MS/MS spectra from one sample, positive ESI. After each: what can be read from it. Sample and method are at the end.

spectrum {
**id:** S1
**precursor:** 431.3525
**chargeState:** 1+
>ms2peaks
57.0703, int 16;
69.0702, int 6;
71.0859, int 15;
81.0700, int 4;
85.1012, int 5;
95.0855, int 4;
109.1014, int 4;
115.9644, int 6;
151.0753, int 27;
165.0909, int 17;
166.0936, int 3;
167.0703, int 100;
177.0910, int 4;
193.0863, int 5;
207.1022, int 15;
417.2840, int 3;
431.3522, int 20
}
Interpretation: Composition C28H47O3+; not identified further. Eluted at 9.8 min.
Fragment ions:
  57.0703: C4H9+
  69.0702: C5H9+
  71.0859: C5H11+
  85.1012: C6H13+
  109.1014: C8H13+
  151.0753: C9H11O2+
  165.0909: C10H13O2+
  167.0703: C9H11O3+
  177.0910: C11H13O2+
  193.0863: C11H13O3+
  207.1022: C12H15O3+
  431.3522: C28H47O3+ precursor

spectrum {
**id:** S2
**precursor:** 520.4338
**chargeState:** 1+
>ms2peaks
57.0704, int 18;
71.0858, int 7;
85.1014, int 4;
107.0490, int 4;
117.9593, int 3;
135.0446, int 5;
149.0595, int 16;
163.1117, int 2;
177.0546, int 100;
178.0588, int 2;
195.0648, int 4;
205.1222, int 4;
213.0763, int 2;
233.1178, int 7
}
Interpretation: Likely formula C32H54O4 ([M+NH4]+, ion C32H58NO4+). Eluted at 10.1 min.
Fragment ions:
  57.0704: C4H9+
  71.0858: C5H11+
  135.0446: C8H7O2+
  149.0595: C9H9O2+
  177.0546: C10H9O3+
  233.1178: C14H17O3+

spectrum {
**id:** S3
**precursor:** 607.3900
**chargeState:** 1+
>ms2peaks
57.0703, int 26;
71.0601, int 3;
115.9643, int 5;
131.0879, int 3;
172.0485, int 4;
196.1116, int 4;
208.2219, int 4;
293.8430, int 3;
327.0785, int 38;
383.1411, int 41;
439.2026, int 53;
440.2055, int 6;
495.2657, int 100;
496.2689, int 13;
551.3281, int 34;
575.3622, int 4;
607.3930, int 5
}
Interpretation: Likely formula C38H55O4P ([M+H]+, ion C38H56O4P+). Class: Organic phosphoric acids and derivatives. Eluted at 10.6 min.
Fragment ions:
  57.0703: C4H9+
  327.0785: C18H16O4P+
  383.1411: C22H24O4P+
  439.2026: C26H32O4P+
  495.2657: C30H40O4P+
  551.3281: C34H48O4P+ (loss of C4H8)
  575.3622: C37H52O3P+ (loss of CH4O)
  607.3930: C38H56O4P+ precursor
Structure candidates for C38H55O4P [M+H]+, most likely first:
  CC(C)(C)c1ccc(OP(=O)(Oc2ccc(C(C)(C)C)cc2C(C)(C)C)Oc2ccc(C(C)(C)C)cc2C(C)(C)C)cc1 (in silico) 15%
  (2-tert-butylphenyl) bis(2,4-ditert-butylphenyl) phosphate, CC(C)(C)c1ccc(OP(=O)(Oc2ccccc2C(C)(C)C)Oc2ccc(C(C)(C)C)cc2C(C)(C)C)c(C(C)(C)C)c1 14%
  something else 71%

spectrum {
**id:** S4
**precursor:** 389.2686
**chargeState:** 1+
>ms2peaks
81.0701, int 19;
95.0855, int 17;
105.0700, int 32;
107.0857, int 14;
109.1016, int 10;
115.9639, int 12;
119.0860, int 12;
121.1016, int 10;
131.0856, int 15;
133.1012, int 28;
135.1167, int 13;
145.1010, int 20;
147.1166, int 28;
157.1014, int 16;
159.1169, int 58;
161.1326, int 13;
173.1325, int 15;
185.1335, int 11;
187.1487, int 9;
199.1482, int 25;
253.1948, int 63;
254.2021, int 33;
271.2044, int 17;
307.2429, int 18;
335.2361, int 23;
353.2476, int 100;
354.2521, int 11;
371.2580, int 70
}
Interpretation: Composition C24H37O4+; not identified further. Eluted at 10.2 min.
Fragment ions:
  81.0701: C6H9+
  95.0855: C7H11+
  105.0700: C8H9+
  107.0857: C8H11+
  109.1016: C8H13+
  119.0860: C9H11+
  121.1016: C9H13+
  131.0856: C10H11+
  133.1012: C10H13+
  135.1167: C10H15+
  145.1010: C11H13+
  147.1166: C11H15+
  157.1014: C12H13+
  159.1169: C12H15+
  161.1326: C12H17+
  173.1325: C13H17+
  185.1335: C14H17+
  187.1487: C14H19+
  199.1482: C15H19+
  253.1948: C19H25+
  254.2021: C19H26+•
  271.2044: C19H27O+
  307.2429: C23H31+ (loss of CH6O4)
  335.2361: C24H31O+ (loss of 3 H2O)
  353.2476: C24H33O2+ (loss of 2 H2O)
  371.2580: C24H35O3+ (loss of H2O)

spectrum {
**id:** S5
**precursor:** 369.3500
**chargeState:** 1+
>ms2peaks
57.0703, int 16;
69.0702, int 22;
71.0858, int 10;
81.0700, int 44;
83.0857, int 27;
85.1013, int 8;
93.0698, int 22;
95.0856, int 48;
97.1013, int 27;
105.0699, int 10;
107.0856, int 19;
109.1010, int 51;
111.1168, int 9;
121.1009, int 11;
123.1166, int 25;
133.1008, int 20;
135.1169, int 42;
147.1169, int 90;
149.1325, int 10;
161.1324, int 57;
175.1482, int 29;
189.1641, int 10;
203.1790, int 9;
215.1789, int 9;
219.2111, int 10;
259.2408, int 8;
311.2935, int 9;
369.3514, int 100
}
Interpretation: Composition C27H45+; not identified further. Class: Steroids and steroid derivatives. Eluted at 10.1 min.
Fragment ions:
  57.0703: C4H9+
  69.0702: C5H9+
  71.0858: C5H11+
  81.0700: C6H9+
  83.0857: C6H11+
  85.1013: C6H13+
  93.0698: C7H9+
  95.0856: C7H11+
  97.1013: C7H13+
  105.0699: C8H9+
  107.0856: C8H11+
  109.1010: C8H13+
  111.1168: C8H15+
  121.1009: C9H13+
  123.1166: C9H15+
  133.1008: C10H13+
  135.1169: C10H15+
  147.1169: C11H15+
  149.1325: C11H17+
  161.1324: C12H17+
  175.1482: C13H19+
  189.1641: C14H21+
  203.1790: C15H23+
  215.1789: C16H23+
  219.2111: C16H27+
  259.2408: C19H31+
  369.3514: C27H45+ precursor

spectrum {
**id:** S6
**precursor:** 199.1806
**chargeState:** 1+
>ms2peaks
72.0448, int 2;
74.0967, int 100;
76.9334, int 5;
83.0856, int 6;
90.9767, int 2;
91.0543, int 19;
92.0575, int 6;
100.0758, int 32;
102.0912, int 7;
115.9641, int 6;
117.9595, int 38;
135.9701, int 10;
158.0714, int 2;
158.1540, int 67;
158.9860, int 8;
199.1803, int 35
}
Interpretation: Composition C11H23N2O+; not identified further. Class: Organic carbonic acids and derivatives. Eluted at 9.3 min.
Fragment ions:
  74.0967: C4H12N+
  83.0856: C6H11+
  91.0543: C7H7+
  100.0758: C5H10NO+ (loss of C6H13N)
  102.0912: C5H12NO+ (loss of C6H11N)
  158.1540: C9H20NO+ (loss of C2H3N)
  199.1803: C11H23N2O+ precursor

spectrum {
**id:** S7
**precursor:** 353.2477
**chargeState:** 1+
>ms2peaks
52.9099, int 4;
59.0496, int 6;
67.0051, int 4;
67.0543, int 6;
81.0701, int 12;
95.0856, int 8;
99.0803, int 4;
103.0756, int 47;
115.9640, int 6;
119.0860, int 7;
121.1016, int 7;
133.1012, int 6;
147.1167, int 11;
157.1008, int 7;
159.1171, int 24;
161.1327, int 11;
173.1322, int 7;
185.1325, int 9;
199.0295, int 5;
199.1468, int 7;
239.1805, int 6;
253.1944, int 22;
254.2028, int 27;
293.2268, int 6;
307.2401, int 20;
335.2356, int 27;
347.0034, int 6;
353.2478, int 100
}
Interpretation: Composition C24H33O2+; not identified further. Class: Steroids and steroid derivatives. Eluted at 10.2 min.
Fragment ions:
  59.0496: C3H7O+
  67.0543: C5H7+
  81.0701: C6H9+
  95.0856: C7H11+
  99.0803: C6H11O+
  103.0756: C5H11O2+
  119.0860: C9H11+
  121.1016: C9H13+
  133.1012: C10H13+
  147.1167: C11H15+
  157.1008: C12H13+
  159.1171: C12H15+
  161.1327: C12H17+
  173.1322: C13H17+
  185.1325: C14H17+
  239.1805: C18H23+
  253.1944: C19H25+
  254.2028: C19H26+•
  293.2268: C22H29+ (loss of C2H4O2)
  335.2356: C24H31O+ (loss of H2O)
  353.2478: C24H33O2+ precursor

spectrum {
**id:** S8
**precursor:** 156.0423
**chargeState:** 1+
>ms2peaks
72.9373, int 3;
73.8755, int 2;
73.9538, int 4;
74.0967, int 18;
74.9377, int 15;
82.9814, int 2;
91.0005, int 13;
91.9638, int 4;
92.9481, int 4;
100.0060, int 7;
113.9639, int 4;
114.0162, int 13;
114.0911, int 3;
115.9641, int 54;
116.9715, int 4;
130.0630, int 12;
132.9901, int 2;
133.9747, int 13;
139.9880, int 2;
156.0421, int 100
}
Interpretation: Unknown. Eluted at 10.6 min.

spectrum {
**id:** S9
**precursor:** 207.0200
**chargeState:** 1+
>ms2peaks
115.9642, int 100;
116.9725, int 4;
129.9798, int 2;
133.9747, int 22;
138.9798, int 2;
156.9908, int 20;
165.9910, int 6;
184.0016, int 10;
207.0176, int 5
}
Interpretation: No annotation. Eluted at 10.3 min.

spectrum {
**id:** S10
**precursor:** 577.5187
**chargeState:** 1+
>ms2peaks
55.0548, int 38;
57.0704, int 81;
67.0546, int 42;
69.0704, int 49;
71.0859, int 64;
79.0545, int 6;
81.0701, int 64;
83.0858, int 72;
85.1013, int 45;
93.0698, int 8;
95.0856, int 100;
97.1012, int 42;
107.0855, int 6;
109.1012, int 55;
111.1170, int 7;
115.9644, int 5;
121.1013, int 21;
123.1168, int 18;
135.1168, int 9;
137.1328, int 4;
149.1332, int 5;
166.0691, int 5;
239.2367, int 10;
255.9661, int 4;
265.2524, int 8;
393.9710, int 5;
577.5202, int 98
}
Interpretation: Best ion formula, uncertain: C37H69O4+. Eluted at 10.2 min.
Fragment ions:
  55.0548: C4H7+
  57.0704: C4H9+
  67.0546: C5H7+
  69.0704: C5H9+
  71.0859: C5H11+
  79.0545: C6H7+
  81.0701: C6H9+
  83.0858: C6H11+
  85.1013: C6H13+
  93.0698: C7H9+
  95.0856: C7H11+
  97.1012: C7H13+
  107.0855: C8H11+
  109.1012: C8H13+
  111.1170: C8H15+
  121.1013: C9H13+
  123.1168: C9H15+
  135.1168: C10H15+
  149.1332: C11H17+
  239.2367: C16H31O+
  265.2524: C18H33O+
  577.5202: C37H69O4+ precursor

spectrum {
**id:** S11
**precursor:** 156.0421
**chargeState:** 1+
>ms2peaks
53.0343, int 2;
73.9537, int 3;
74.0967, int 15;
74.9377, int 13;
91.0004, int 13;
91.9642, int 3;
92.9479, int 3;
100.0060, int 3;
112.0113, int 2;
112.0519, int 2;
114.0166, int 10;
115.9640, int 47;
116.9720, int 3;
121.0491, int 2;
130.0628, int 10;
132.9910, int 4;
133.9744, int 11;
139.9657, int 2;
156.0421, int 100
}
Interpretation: No confident match or formula. Eluted at 11.1 min.

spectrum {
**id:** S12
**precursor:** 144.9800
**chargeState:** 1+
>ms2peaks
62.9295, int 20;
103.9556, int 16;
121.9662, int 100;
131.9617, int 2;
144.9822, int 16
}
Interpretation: Not annotated. Eluted at 9.9 min.

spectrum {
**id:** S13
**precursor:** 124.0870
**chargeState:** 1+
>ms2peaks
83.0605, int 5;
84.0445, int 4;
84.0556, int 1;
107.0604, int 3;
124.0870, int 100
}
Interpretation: Composition C6H10N3+; not identified further. Class: Diazines. Eluted at 9.3 min.
Fragment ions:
  83.0605: C4H7N2+ (loss of C2H3N)
  84.0556: C3H6N3+ (loss of C3H4)
  107.0604: C6H7N2+ (loss of NH3)
  124.0870: C6H10N3+ precursor

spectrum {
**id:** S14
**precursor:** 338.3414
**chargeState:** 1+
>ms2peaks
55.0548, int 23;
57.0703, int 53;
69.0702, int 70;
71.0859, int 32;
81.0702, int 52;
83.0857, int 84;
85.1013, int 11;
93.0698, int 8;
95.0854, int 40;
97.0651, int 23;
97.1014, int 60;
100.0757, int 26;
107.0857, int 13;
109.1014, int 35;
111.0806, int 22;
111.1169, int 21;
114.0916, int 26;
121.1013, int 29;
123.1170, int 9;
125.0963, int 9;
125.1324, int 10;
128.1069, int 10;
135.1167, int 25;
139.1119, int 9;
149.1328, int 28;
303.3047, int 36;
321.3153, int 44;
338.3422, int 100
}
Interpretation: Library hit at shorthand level: FA 22:1 amide | C22H43NO | [M+H]+. Belongs to fatty acid amide. Eluted at 10.1 min.
Fragment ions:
  55.0548: C4H7+
  57.0703: C4H9+
  69.0702: C5H9+
  71.0859: C5H11+
  81.0702: C6H9+
  83.0857: C6H11+
  85.1013: C6H13+
  93.0698: C7H9+
  95.0854: C7H11+
  97.0651: C6H9O+
  97.1014: C7H13+
  100.0757: C5H10NO+
  107.0857: C8H11+
  109.1014: C8H13+
  111.0806: C7H11O+
  111.1169: C8H15+
  114.0916: C6H12NO+
  121.1013: C9H13+
  123.1170: C9H15+
  125.0963: C8H13O+
  125.1324: C9H17+
  128.1069: C7H14NO+
  135.1167: C10H15+
  139.1119: C9H15O+
  149.1328: C11H17+
  303.3047: C22H39+ (loss of H2O + NH3)
  321.3153: C22H41O+ (loss of NH3)
  338.3422: C22H44NO+ precursor

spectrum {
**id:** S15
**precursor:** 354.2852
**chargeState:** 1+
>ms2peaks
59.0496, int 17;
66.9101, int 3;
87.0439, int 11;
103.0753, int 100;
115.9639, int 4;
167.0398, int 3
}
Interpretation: Likely formula C17H36O6 ([M+NH4]+, ion C17H40NO6+). Class: Organooxygen compounds. Eluted at 10.9 min.
Fragment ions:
  59.0496: C3H7O+
  87.0439: C4H7O2+
  103.0753: C5H11O2+
Structure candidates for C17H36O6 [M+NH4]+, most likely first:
  CCCCOCCOCCOCOCCOCCOCCCC 42%
  something else 58%

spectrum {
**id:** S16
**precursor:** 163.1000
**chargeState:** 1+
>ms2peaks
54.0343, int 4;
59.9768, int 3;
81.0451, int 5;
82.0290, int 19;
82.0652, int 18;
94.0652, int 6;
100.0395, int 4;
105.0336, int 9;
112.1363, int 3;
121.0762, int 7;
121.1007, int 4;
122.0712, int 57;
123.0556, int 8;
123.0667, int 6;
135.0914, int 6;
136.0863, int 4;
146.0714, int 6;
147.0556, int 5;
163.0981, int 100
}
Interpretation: Composition C8H11N4+; not identified further. Eluted at 9.6 min.
Fragment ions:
  54.0343: C3H4N+
  81.0451: C4H5N2+ (loss of C4H6N2)
  82.0652: C5H8N+ (loss of C3H3N3)
  94.0652: C6H8N+ (loss of C2H3N3)
  121.0762: C7H9N2+ (loss of CH2N2)
  122.0712: C6H8N3+ (loss of C2H3N)
  123.0667: C5H7N4+ (loss of C3H4)
  136.0863: C7H10N3+ (loss of HCN)
  146.0714: C8H8N3+ (loss of NH3)
  163.0981: C8H11N4+ precursor

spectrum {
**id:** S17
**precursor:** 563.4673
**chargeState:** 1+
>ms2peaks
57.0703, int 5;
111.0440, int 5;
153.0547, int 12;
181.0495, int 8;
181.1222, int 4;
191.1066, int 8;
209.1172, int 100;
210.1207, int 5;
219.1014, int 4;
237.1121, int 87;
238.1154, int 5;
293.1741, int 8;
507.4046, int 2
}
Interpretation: Composition C35H63O5+; not identified further. Eluted at 10.4 min.
Fragment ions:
  57.0703: C4H9+
  111.0440: C6H7O2+
  153.0547: C8H9O3+
  181.0495: C9H9O4+
  191.1066: C12H15O2+
  209.1172: C12H17O3+
  237.1121: C13H17O4+
  293.1741: C17H25O4+

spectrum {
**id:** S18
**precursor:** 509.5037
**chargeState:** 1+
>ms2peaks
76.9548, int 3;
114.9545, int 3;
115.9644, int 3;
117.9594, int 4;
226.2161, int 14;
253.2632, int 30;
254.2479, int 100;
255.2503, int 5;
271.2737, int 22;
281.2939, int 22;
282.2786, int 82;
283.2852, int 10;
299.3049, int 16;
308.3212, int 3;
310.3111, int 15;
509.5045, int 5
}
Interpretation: Likely formula C32H64N2O2 ([M+H]+, ion C32H65N2O2+). Eluted at 10.3 min.
Fragment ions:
  226.2161: C14H28NO+
  253.2632: C16H33N2+
  254.2479: C16H32NO+
  271.2737: C16H35N2O+
  281.2939: C18H37N2+
  282.2786: C18H36NO+
  299.3049: C18H39N2O+
  310.3111: C20H40NO+
  509.5045: C32H65N2O2+ precursor
Structure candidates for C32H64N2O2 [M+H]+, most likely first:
  N-[2-(tetradecanoylamino)ethyl]hexadecanamide, CCCCCCCCCCCCCCCC(=O)NCCNC(=O)CCCCCCCCCCCCC 50%
  something else 50%

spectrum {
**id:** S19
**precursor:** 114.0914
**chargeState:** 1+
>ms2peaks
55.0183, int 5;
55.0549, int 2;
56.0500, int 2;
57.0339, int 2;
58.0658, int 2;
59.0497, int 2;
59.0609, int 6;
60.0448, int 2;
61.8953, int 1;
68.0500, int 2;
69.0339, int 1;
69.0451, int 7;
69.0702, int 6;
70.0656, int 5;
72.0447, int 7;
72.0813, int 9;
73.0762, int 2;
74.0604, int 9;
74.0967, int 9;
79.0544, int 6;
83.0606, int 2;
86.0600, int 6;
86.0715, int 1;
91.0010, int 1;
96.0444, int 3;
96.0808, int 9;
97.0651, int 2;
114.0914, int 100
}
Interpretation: Composition C6H12NO+; not identified further. Eluted at 9.5 min.
Fragment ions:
  55.0183: C3H3O+ (loss of C3H9N)
  55.0549: C4H7+ (loss of C2H5NO)
  56.0500: C3H6N+ (loss of C3H6O)
  57.0339: C3H5O+ (loss of C3H7N)
  58.0658: C3H8N+ (loss of C3H4O)
  59.0497: C3H7O+ (loss of C3H5N)
  60.0448: C2H6NO+ (loss of C4H6)
  68.0500: C4H6N+ (loss of C2H6O)
  69.0339: C4H5O+ (loss of C2H7N)
  69.0702: C5H9+ (loss of CH3NO)
  70.0656: C4H8N+ (loss of C2H4O)
  72.0447: C3H6NO+ (loss of C3H6)
  72.0813: C4H10N+ (loss of C2H2O)
  74.0604: C3H8NO+ (loss of C3H4)
  79.0544: C6H7+ (loss of H2O + NH3)
  86.0600: C4H8NO+ (loss of C2H4)
  96.0808: C6H10N+ (loss of H2O)
  97.0651: C6H9O+ (loss of NH3)
  114.0914: C6H12NO+ precursor

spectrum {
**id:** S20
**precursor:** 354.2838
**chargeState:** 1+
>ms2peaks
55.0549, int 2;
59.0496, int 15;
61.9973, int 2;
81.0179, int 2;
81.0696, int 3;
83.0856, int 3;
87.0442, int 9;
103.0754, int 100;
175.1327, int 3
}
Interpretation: Likely formula C17H36O6 ([M+NH4]+, ion C17H40NO6+). Eluted at 9.4 min.
Fragment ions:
  59.0496: C3H7O+
  87.0442: C4H7O2+
  103.0754: C5H11O2+
Structure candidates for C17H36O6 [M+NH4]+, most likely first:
  CCCCOCCOCCOCOCCOCCOCCCC 42%
  something else 58%

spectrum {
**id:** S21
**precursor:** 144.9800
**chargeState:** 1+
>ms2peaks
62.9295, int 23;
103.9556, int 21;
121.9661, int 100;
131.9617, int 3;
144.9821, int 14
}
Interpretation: No confident match or formula. Eluted at 9.4 min.

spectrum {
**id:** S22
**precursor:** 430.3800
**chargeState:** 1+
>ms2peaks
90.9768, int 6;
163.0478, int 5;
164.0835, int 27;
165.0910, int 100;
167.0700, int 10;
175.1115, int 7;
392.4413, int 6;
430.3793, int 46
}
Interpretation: Unassigned. Eluted at 9.7 min.

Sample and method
Organism: Mus musculus
MS platform: Q Exactive
Study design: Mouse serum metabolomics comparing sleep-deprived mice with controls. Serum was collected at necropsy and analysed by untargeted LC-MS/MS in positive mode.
Sample: treatment: control (no sleep deprivation); method: C18 reverse phase, positive mode, Q Exactive; strain: C57BL/6N; extract: methanol-water (4:1); health: healthy; material: serum
Data set: ONR Primary - plasma
Tags: sleep, GNPS, plasma, metabolomics
